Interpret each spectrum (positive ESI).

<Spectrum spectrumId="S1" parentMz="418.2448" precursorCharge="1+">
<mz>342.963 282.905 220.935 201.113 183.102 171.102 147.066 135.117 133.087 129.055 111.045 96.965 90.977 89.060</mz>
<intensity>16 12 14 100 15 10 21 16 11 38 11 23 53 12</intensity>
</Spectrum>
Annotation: Ion formula C20H36NO8+; adduct and structure open. Confidence 0.99. Retention time: 2062 s. Collision energy 27.5.
Peak assignments: 201.113 C10H17O4+; 183.102 C10H15O3+; 171.102 C9H15O3+; 147.066 C6H11O4+; 135.117 C10H15+; 133.087 C6H13O3+; 129.055 C6H9O3+; 111.045 C6H7O2+; 89.060 C4H9O2+

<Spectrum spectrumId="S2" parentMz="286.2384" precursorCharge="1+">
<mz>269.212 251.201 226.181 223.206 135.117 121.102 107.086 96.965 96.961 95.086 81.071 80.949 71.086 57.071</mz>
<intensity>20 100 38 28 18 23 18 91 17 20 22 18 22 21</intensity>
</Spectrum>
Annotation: Ion formula C16H32NO3+; adduct and structure open. Confidence 0.97. Retention time: 2062 s. Collision energy 27.5.
Peak assignments: 269.212 C16H29O3+ (loss of NH3); 251.201 C16H27O2+ (loss of H2O + NH3); 226.181 C13H24NO2+ (loss of C3H8O); 223.206 C15H27O+ (loss of CH5NO2); 135.117 C10H15+; 121.102 C9H13+; 107.086 C8H11+; 95.086 C7H11+; 81.071 C6H9+; 71.086 C5H11+; 57.071 C4H9+

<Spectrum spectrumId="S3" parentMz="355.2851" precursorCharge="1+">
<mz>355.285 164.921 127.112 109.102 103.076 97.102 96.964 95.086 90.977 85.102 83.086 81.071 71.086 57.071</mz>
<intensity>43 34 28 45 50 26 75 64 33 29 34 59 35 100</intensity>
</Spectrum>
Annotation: Ion formula C21H39O4+; adduct and structure open. May be an in-source fragment. Confidence 1.00. Retention time: 2063 s. Collision energy 27.5.
Peak assignments: 355.285 C21H39O4+ precursor; 127.112 C8H15O+; 109.102 C8H13+; 103.076 C5H11O2+; 97.102 C7H13+; 95.086 C7H11+; 85.102 C6H13+; 83.086 C6H11+; 81.071 C6H9+; 71.086 C5H11+; 57.071 C4H9+

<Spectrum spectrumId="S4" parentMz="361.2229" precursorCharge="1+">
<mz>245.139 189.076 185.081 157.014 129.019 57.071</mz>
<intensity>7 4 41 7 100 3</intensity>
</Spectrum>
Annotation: C18H32O7, seen as [M+H]+. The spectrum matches Tributyl citrate, CCCCOC(=O)CC(O)(CC(=O)OCCCC)C(=O)OCCCC (MSI level 2). (Organic acids and derivatives / Carboxylic acids and derivatives). Retention time: 2064 s. Collision energy 27.5.
Peak assignments: 185.081 C9H13O4+; 157.014 C6H5O5+; 129.019 C5H5O4+; 57.071 C4H9+

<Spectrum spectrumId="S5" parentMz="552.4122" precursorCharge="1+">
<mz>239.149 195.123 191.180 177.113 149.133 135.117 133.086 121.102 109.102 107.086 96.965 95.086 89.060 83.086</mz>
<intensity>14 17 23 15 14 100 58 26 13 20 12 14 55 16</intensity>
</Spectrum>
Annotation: Tentative composition C28H58NO9+. Confidence 0.64. Retention time: 2064 s. Collision energy 27.5.
Peak assignments: 239.149 C10H23O6+; 195.123 C8H19O5+; 191.180 C14H23+; 177.113 C8H17O4+; 149.133 C11H17+; 135.117 C10H15+; 133.086 C6H13O3+; 121.102 C9H13+; 109.102 C8H13+; 107.086 C8H11+; 95.086 C7H11+; 89.060 C4H9O2+; 83.086 C6H11+

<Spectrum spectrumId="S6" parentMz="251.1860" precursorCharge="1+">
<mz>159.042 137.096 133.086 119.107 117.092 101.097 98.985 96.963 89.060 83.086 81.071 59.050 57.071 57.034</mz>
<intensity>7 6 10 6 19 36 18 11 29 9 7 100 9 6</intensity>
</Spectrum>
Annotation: C12H27O5+; most likely C12H26O5 as [M+H]+. No structure assigned. Confidence 0.98. Retention time: 2065 s. Collision energy 27.5.
Peak assignments: 137.096 C9H13O+; 133.086 C6H13O3+; 119.107 C6H15O2+; 117.092 C6H13O2+; 101.097 C6H13O+; 89.060 C4H9O2+; 83.086 C6H11+; 81.071 C6H9+; 59.050 C3H7O+; 57.071 C4H9+; 57.034 C3H5O+

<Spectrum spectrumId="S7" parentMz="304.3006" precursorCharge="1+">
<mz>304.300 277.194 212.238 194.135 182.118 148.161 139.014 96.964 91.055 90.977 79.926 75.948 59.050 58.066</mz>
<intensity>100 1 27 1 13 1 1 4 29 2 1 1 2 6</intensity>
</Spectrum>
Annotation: [M]+ of C21H38N: Benzododecinium, CCCCCCCCCCCC[N+](C)(C)Cc1ccccc1, or an isomer much like it. Class: Benzene and substituted derivatives. Confidence 0.97. Retention time: 2067 s. Collision energy 27.5.
Chance of each structure for C21H38N [M]+: Benzododecinium, CCCCCCCCCCCC[N+](C)(C)Cc1ccccc1: 0.97; other: 0.03
Peak assignments: 304.300 C21H38N+ precursor; 212.238 C14H30N+ (loss of C7H8); 91.055 C7H7+; 58.066 C3H8N+

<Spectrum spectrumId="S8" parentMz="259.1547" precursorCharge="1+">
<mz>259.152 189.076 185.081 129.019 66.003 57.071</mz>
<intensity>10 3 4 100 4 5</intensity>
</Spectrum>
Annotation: C13H23O5+; most likely C13H22O5 as [M+H]+. No structure assigned. Confidence 0.97. Retention time: 2067 s. Collision energy 27.5.
Chance of each structure for C13H22O5 [M+H]+: bis(2-methylpropyl) 3-oxopentanedioate, CC(C)COC(=O)CC(=O)CC(=O)OCC(C)C: 0.07; dibutyl 3-oxopentanedioate, CCCCOC(=O)CC(=O)CC(=O)OCCCC: 0.07; dibutyl 2-acetylpropanedioate, CCCCOC(=O)C(C(C)=O)C(=O)OCCCC: 0.06; bis(2-methylpropyl) 2-acetylpropanedioate, CC(=O)C(C(=O)OCC(C)C)C(=O)OCC(C)C: 0.05; other: 0.75
Peak assignments: 259.152 C13H23O5+ precursor; 129.019 C5H5O4+; 57.071 C4H9+

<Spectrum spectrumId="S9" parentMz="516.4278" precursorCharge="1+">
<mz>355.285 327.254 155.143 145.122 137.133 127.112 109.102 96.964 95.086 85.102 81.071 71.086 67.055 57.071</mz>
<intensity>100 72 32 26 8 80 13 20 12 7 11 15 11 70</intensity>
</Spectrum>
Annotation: C29H58NO6+; most likely C29H54O6 as [M+NH4]+. No structure assigned. Class: Glycerolipids. Confidence 0.99. Retention time: 2070 s. Collision energy 27.5.
Peak assignments: 355.285 C21H39O4+; 327.254 C19H35O4+; 155.143 C10H19O+; 145.122 C8H17O2+; 137.133 C10H17+; 127.112 C8H15O+; 109.102 C8H13+; 95.086 C7H11+; 85.102 C6H13+; 81.071 C6H9+; 71.086 C5H11+; 67.055 C5H7+; 57.071 C4H9+

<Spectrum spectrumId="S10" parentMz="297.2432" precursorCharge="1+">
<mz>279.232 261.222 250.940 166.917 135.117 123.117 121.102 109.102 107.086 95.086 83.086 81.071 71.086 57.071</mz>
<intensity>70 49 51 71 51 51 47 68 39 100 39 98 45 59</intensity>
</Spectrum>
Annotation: Ion formula C18H33O3+; adduct and structure open. Confidence 1.00. Retention time: 2071 s. Collision energy 27.5.
Peak assignments: 279.232 C18H31O2+ (loss of H2O); 261.222 C18H29O+ (loss of 2 H2O); 135.117 C10H15+; 123.117 C9H15+; 121.102 C9H13+; 109.102 C8H13+; 107.086 C8H11+; 95.086 C7H11+; 83.086 C6H11+; 81.071 C6H9+; 71.086 C5H11+; 57.071 C4H9+

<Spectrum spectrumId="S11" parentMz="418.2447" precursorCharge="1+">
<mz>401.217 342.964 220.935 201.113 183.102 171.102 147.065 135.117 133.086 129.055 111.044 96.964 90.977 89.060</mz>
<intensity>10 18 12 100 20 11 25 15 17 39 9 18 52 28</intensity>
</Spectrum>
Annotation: Ion formula C20H36NO8+; adduct and structure open. Confidence 0.99. Retention time: 2072 s. Collision energy 27.5.
Peak assignments: 201.113 C10H17O4+; 183.102 C10H15O3+; 171.102 C9H15O3+; 147.065 C6H11O4+; 135.117 C10H15+; 133.086 C6H13O3+; 129.055 C6H9O3+; 111.044 C6H7O2+; 89.060 C4H9O2+

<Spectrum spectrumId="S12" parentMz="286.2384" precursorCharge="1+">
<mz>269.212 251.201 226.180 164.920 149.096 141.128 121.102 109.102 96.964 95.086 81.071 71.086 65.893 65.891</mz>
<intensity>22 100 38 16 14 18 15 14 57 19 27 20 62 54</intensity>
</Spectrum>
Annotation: Ion formula C16H32NO3+; adduct and structure open. Confidence 0.93. Retention time: 2074 s. Collision energy 27.5.
Peak assignments: 269.212 C16H29O3+ (loss of NH3); 251.201 C16H27O2+ (loss of H2O + NH3); 226.180 C13H24NO2+ (loss of C3H8O); 149.096 C10H13O+; 141.128 C9H17O+; 121.102 C9H13+; 109.102 C8H13+; 95.086 C7H11+; 81.071 C6H9+; 71.086 C5H11+

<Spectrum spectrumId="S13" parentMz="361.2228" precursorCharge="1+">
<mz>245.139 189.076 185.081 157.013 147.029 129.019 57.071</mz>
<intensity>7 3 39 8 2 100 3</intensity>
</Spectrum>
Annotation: Putatively Tributyl citrate (C18H32O7, [M+H]+): CCCCOC(=O)CC(O)(CC(=O)OCCCC)C(=O)OCCCC Regioisomers cannot be ruled out by MS2. Compound class: Carboxylic acids and derivatives. Retention time: 2075 s. Collision energy 27.5.
Peak assignments: 185.081 C9H13O4+; 157.013 C6H5O5+; 129.019 C5H5O4+; 57.071 C4H9+

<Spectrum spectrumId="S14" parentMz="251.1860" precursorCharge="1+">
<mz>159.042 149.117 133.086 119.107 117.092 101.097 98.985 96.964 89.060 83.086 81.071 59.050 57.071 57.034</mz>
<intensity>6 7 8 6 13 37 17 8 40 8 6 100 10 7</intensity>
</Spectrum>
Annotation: C12H27O5+; most likely C12H26O5 as [M+H]+. No structure assigned. Confidence 0.98. Retention time: 2075 s. Collision energy 27.5.
Peak assignments: 149.117 C7H17O3+; 133.086 C6H13O3+; 119.107 C6H15O2+; 117.092 C6H13O2+; 101.097 C6H13O+; 89.060 C4H9O2+; 83.086 C6H11+; 81.071 C6H9+; 59.050 C3H7O+; 57.071 C4H9+; 57.034 C3H5O+

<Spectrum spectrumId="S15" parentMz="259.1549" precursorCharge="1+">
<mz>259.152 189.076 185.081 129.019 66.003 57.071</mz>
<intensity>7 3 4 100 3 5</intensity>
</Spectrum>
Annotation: C13H23O5+; most likely C13H22O5 as [M+H]+. No structure assigned. Confidence 0.97. Retention time: 2077 s. Collision energy 27.5.
Chance of each structure for C13H22O5 [M+H]+: bis(2-methylpropyl) 3-oxopentanedioate, CC(C)COC(=O)CC(=O)CC(=O)OCC(C)C: 0.07; dibutyl 3-oxopentanedioate, CCCCOC(=O)CC(=O)CC(=O)OCCCC: 0.07; dibutyl 2-acetylpropanedioate, CCCCOC(=O)C(C(C)=O)C(=O)OCCCC: 0.06; bis(2-methylpropyl) 2-acetylpropanedioate, CC(=O)C(C(=O)OCC(C)C)C(=O)OCC(C)C: 0.05; other: 0.75
Peak assignments: 259.152 C13H23O5+ precursor; 129.019 C5H5O4+; 57.071 C4H9+

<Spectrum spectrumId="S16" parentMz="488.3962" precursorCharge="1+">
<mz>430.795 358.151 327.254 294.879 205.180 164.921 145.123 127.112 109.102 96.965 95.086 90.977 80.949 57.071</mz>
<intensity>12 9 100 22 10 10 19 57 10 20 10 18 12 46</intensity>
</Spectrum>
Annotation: Tentative composition C27H54NO6+. Retention time: 2079 s. Collision energy 27.5.
Peak assignments: 327.254 C19H35O4+; 205.180 C11H25O3+; 145.123 C8H17O2+; 127.112 C8H15O+; 109.102 C8H13+; 95.086 C7H11+; 57.071 C4H9+

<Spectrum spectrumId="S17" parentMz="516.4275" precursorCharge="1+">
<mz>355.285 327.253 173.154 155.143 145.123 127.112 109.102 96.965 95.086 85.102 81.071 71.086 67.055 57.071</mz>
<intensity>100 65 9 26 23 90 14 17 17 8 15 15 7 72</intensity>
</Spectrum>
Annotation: C29H58NO6+; most likely C29H54O6 as [M+NH4]+. No structure assigned. Class: Glycerolipids. Confidence 0.99. Retention time: 2081 s. Collision energy 27.5.
Peak assignments: 355.285 C21H39O4+; 327.253 C19H35O4+; 173.154 C10H21O2+; 155.143 C10H19O+; 145.123 C8H17O2+; 127.112 C8H15O+; 109.102 C8H13+; 95.086 C7H11+; 85.102 C6H13+; 81.071 C6H9+; 71.086 C5H11+; 67.055 C5H7+; 57.071 C4H9+

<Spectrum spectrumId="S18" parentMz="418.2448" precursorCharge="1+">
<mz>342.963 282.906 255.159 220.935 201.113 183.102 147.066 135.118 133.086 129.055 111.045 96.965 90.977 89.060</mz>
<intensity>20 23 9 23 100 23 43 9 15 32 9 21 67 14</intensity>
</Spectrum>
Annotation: Ion formula C20H36NO8+; adduct and structure open. Confidence 0.99. Retention time: 2083 s. Collision energy 27.5.
Peak assignments: 255.159 C14H23O4+; 201.113 C10H17O4+; 183.102 C10H15O3+; 147.066 C6H11O4+; 135.118 C10H15+; 133.086 C6H13O3+; 129.055 C6H9O3+; 111.045 C6H7O2+; 89.060 C4H9O2+

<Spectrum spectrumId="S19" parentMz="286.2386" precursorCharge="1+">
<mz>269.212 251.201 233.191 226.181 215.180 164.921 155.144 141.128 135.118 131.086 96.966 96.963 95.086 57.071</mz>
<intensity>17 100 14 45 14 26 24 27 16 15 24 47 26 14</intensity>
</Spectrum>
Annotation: Ion formula C16H32NO3+; adduct and structure open. Confidence 0.98. Retention time: 2084 s. Collision energy 27.5.
Peak assignments: 269.212 C16H29O3+ (loss of NH3); 251.201 C16H27O2+ (loss of H2O + NH3); 233.191 C16H25O+ (loss of 2 H2O + NH3); 226.181 C13H24NO2+ (loss of C3H8O); 215.180 C16H23+ (loss of H9NO3); 155.144 C10H19O+; 141.128 C9H17O+; 135.118 C10H15+; 131.086 C10H11+; 95.086 C7H11+; 57.071 C4H9+

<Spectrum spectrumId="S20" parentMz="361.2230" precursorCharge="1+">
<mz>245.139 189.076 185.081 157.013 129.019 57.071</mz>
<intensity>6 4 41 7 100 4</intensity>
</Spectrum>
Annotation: [M+H]+, C18H32O7, CCCCOC(=O)CC(O)(CC(=O)OCCCC)C(=O)OCCCC, Tributyl citrate [level 2] A positional isomer or stereoisomer could give the same spectrum. Class: Organic acids and derivatives / Carboxylic acids and derivatives. Retention time: 2085 s. Collision energy 27.5.
Peak assignments: 185.081 C9H13O4+; 157.013 C6H5O5+; 129.019 C5H5O4+; 57.071 C4H9+

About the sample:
Sample origin: Homo sapiens
Mass spectrometer: Thermo Q Exactive Orbitrap
Sample: clinical group: healthy; material: adipose tissue; extract: acetonitrile phase (polar lipids); sample source: Abdominal WAT; extraction phase: ACN
Title: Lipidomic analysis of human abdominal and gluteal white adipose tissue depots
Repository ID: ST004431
